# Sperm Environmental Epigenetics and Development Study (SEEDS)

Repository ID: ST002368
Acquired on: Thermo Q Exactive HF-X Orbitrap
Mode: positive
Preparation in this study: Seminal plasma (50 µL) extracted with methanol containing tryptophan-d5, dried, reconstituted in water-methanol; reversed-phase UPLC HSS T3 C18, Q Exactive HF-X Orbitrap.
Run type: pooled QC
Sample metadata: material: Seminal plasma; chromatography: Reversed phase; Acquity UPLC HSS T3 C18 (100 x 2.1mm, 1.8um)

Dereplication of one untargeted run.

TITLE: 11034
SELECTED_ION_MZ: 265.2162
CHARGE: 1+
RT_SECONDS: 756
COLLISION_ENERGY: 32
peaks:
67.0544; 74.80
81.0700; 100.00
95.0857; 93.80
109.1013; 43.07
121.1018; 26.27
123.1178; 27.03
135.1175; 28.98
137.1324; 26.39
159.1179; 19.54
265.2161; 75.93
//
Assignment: Ion formula C17H29O2+; adduct and structure open. Likely class: Fatty Acyls. Confidence 1.00.

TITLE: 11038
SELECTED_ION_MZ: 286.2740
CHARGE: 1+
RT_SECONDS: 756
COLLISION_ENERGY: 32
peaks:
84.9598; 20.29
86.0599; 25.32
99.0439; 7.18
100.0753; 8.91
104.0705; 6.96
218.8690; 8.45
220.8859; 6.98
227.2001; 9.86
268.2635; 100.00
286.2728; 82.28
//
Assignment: Likely formula C17H35NO2 ([M+H]+, ion C17H36NO2+). Confidence 0.93.

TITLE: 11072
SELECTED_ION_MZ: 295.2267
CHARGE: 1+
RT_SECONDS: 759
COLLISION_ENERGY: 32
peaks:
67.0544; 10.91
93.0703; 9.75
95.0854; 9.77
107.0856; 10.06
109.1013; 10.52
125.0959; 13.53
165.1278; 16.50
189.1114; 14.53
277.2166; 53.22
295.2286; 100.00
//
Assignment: Ion formula C18H31O3+; adduct and structure open. Confidence 1.00.

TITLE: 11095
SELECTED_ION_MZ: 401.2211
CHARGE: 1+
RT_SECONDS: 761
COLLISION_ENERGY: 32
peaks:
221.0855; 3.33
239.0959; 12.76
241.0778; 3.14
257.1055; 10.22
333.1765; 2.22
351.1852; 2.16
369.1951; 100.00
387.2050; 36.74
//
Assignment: Unknown.

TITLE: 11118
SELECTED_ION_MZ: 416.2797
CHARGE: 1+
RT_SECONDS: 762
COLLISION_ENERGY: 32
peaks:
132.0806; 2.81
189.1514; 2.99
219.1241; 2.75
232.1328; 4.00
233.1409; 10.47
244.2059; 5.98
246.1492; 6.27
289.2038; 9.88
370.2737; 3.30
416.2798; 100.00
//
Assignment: Ion formula C25H38NO4+; adduct and structure open. Confidence 0.98.

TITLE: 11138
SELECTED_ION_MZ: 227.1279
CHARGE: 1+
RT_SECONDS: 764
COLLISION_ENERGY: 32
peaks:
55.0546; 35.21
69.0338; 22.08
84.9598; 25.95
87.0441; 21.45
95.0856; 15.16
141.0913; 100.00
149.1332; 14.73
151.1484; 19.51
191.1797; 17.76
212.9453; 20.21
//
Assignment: Likely formula C12H18O4 ([M+H]+, ion C12H19O4+). Confidence 0.92.
Structure candidates for C12H18O4 [M+H]+, most likely first: 34% 1,3-Butyleneglycol dimethacrylate, C=C(C)C(=O)OCCC(C)OC(=O)C(=C)C; 27% Butane-1,4-diyl bis(2-methylprop-2-enoate), C=C(C)C(=O)OCCCCOC(=O)C(=C)C; 6% 4-but-3-enoyloxybutyl but-3-enoate, C=CCC(=O)OCCCCOC(=O)CC=C; 5% [3-[(E)-but-2-enoyl]oxy-2-methylpropyl] (E)-but-2-enoate, CC=CC(=O)OCC(C)COC(=O)C=CC; 28% other

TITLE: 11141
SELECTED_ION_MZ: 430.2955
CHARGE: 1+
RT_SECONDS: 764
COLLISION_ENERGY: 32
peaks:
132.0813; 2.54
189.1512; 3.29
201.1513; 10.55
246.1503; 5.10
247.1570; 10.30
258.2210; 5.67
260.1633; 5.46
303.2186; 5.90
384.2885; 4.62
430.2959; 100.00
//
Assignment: Ion formula C26H40NO4+; adduct and structure open. Confidence 0.95.

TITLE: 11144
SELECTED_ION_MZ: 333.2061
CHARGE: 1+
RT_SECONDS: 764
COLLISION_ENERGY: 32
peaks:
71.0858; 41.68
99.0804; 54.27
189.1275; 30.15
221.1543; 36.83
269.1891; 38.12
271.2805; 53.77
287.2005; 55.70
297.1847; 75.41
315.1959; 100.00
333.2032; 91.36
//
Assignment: Ion formula C20H29O4+; adduct and structure open. Confidence 0.99.
Structure candidates, most likely first: 24% CCCCCC(=O)C=CC1C=CC(=O)C1CC=CCCCC(=O)O as [M+H]+; 23% 15-dehydro-prostaglandin I2, CCCCCC(=O)C=CC1C(O)CC2OC(=CCCCC(=O)O)CC21 as [M+H-H2O]+; 53% other

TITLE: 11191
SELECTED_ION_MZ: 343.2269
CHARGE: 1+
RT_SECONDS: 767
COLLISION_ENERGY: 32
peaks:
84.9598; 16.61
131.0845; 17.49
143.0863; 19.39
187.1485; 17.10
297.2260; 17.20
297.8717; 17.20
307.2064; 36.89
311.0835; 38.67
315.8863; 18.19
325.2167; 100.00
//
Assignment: Ion formula C22H31O3+; adduct and structure open. Confidence 0.99.

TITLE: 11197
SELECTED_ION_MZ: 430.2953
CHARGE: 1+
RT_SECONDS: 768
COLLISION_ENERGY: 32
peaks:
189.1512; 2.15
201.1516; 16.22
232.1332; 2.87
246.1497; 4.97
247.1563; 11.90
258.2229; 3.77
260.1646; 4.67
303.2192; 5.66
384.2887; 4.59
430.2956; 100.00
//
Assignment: Ion formula C26H40NO4+; adduct and structure open. Confidence 0.95.

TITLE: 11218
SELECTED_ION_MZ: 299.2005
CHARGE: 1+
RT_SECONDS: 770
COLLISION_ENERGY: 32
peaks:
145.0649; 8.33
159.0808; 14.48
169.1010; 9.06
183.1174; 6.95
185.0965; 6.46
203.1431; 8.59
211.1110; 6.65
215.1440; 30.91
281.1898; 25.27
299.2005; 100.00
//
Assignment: Ion formula C20H27O2+; adduct and structure open. May be an in-source fragment. Confidence 1.00.

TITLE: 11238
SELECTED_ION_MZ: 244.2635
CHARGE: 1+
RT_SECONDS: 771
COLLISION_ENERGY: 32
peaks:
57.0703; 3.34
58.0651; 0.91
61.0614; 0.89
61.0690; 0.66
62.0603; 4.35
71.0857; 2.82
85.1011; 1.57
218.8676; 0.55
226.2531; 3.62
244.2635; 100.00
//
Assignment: Likely formula C15H33NO ([M+H]+, ion C15H34NO+). Confidence 0.94.
Structure candidates for C15H33NO [M+H]+, most likely first: 15% 2-(tridecan-2-ylamino)ethanol, CCCCCCCCCCCC(C)NCCO; 85% other

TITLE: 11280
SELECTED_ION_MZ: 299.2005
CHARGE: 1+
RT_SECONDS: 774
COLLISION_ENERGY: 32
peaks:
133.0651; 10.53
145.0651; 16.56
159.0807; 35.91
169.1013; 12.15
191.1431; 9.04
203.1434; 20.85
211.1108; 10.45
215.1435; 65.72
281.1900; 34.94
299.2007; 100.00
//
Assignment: Ion formula C20H27O2+; adduct and structure open. May be an in-source fragment. Confidence 1.00.

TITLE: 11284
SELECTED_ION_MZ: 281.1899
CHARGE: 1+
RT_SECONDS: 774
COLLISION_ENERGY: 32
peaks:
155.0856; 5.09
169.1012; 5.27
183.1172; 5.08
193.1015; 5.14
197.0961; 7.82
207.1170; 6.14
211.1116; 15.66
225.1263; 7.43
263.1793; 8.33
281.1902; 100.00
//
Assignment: Ion formula C20H25O+; adduct and structure open. May be an in-source fragment. Confidence 0.97.

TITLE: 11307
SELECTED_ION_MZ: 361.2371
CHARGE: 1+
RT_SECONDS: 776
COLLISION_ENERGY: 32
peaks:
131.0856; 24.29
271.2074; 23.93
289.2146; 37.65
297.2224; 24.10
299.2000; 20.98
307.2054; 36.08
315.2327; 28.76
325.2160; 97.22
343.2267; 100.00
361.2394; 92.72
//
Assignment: Ion formula C22H33O4+; adduct and structure open. Confidence 1.00.
Structure candidates for C22H34O5 [M+H-H2O]+, most likely first: 14% CCCCCC(O)C=CC1C2CC3OCC(C=CCCCC(=O)O)C1C3O2; 5% CCCCCC(O)C=CC1C(O)CC(=O)C1CC=CCC1CC1(C)C(=O)O (in silico); 4% CCCCCC(O)C=CC1C(CC#CCCCC(=O)O)C(=O)C(C)(C)C1O; 77% other

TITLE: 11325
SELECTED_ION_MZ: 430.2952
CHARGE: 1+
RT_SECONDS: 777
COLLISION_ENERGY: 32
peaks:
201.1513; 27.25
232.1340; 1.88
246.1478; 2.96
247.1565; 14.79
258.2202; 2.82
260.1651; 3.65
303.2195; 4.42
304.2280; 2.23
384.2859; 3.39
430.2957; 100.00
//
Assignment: Ion formula C26H40NO4+; adduct and structure open. Confidence 0.95.

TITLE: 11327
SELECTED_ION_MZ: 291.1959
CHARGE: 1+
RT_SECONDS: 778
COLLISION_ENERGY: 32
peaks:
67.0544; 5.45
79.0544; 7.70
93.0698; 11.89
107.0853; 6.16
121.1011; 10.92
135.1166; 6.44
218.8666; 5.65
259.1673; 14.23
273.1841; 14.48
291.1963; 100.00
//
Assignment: Ion formula C18H27O3+; adduct and structure open. Confidence 1.00.

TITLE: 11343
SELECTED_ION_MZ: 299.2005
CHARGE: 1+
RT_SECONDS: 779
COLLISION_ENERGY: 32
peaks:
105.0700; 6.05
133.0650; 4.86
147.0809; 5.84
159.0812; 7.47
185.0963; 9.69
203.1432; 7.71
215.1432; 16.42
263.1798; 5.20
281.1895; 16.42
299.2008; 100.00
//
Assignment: Ion formula C20H27O2+; adduct and structure open. May be an in-source fragment. Confidence 1.00.

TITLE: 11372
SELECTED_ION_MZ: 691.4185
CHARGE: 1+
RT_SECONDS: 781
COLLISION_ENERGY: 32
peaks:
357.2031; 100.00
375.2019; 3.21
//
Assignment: Ion formula C40H60NaO8+; adduct and structure open. Confidence 0.91.

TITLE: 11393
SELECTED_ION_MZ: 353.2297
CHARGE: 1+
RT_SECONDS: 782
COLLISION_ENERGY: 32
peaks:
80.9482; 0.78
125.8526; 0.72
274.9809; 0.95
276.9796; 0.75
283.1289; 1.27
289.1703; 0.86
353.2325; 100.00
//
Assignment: Unknown.

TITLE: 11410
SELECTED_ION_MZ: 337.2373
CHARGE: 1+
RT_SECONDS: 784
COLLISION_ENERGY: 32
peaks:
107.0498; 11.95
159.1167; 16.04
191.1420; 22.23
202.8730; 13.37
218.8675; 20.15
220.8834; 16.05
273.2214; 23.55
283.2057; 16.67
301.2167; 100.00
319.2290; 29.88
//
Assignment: Ion formula C20H33O4+; adduct and structure open. Confidence 1.00.
Structure candidates for C20H32O4 [M+H]+, most likely first: 48% PGB1, CCCCCC(O)C=CC1=C(CCCCCCC(=O)O)C(=O)CC1; 52% other

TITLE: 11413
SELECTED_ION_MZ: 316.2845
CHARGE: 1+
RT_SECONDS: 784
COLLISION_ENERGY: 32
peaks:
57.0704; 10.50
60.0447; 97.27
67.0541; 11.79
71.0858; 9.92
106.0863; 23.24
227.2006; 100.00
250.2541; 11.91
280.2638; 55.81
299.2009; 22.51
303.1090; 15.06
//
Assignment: Likely formula C18H37NO3 ([M+H]+, ion C18H38NO3+). Confidence 0.82.

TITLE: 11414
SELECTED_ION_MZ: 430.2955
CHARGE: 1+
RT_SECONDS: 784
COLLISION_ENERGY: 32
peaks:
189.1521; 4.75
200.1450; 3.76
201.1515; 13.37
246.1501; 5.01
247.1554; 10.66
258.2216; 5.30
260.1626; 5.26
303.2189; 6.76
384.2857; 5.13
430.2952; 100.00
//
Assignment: Ion formula C26H40NO4+; adduct and structure open. Confidence 0.95.

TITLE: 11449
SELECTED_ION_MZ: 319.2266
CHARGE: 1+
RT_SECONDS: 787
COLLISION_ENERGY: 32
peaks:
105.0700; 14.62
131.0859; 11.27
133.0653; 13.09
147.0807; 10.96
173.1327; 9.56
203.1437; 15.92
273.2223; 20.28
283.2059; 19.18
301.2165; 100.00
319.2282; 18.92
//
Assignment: Ion formula C20H31O3+; adduct and structure open. Confidence 1.00.

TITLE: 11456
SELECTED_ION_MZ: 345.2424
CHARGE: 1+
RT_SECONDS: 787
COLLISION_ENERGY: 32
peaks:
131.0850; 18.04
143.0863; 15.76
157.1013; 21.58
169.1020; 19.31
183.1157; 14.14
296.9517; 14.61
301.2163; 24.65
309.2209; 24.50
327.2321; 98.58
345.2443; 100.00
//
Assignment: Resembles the [M+H-H2O]+ spectrum of PGB1 (CCCCCC(O)C=CC1=C(CCCCCCC(=O)O)C(=O)CC1, m/z 319.2268); the precursor differs by +C2H2. That gives C22H33O3+. The formula is firmer than the structure.

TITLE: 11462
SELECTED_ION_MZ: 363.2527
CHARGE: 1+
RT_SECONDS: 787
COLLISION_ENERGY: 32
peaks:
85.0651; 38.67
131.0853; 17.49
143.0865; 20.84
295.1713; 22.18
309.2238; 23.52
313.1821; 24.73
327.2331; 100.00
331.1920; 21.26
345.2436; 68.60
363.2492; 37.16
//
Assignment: Ion formula C22H35O4+; adduct and structure open. Confidence 1.00.

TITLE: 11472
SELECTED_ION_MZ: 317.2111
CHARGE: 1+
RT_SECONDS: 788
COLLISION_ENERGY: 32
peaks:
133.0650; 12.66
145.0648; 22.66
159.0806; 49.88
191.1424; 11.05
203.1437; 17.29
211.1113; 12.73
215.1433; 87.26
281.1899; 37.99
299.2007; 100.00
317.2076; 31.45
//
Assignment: Ion formula C20H29O3+; adduct and structure open. Confidence 1.00.

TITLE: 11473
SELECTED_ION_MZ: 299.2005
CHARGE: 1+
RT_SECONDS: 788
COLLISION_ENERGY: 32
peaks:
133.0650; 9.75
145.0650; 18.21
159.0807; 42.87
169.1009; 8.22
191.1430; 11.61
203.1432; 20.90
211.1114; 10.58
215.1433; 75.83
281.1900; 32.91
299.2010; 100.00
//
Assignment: Ion formula C20H27O2+; adduct and structure open. Confidence 1.00.

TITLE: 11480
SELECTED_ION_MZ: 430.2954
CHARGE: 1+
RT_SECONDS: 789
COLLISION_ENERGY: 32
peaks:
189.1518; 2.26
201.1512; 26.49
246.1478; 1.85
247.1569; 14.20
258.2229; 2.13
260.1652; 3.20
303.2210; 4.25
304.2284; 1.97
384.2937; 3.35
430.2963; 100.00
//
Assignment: Ion formula C26H40NO4+; adduct and structure open. Confidence 0.95.

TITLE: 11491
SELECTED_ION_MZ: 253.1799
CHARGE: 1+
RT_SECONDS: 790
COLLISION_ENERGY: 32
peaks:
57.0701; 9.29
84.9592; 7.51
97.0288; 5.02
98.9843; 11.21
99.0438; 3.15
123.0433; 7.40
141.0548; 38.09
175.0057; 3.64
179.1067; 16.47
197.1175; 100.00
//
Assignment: Likely formula C15H24O3 ([M+H]+, ion C15H25O3+). Confidence 0.93.
Structure candidates for C15H24O3 [M+H]+, most likely first: 9% 5,7-ditert-butyl-8-oxabicyclo[3.2.1]octane-3,6-dione, CC(C)(C)C1C(=O)C2(C(C)(C)C)CC(=O)CC1O2; 4% CC(C)(C)CC(=O)C=CC=CC(=O)OC(C)(C)C (in silico); 87% other
